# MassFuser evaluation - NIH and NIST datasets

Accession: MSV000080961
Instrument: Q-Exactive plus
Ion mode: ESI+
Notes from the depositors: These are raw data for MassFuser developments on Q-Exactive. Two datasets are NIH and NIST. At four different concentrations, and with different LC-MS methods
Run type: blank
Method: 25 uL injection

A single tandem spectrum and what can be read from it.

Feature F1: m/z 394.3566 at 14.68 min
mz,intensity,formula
89.060,100,
195.122,66,C8H19O5+ (loss of C13H29N)
133.086,45,
184.074,27,
71.086,26,C5H11+
57.070,23,C4H9+
73.029,21,C3H5O2+
85.101,20,C6H13+
377.325,10,C21H45O5+ (loss of NH3)
319.819,6,
Assignment: Ion C21H48NO5+, likely [M+NH4]+ of C21H44O5; structure open. Class: Organooxygen compounds.
Possible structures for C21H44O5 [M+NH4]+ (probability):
0.49 2-[2-[2-(2-tridecoxyethoxy)ethoxy]ethoxy]ethanol, CCCCCCCCCCCCCOCCOCCOCCOCCO
0.51 other
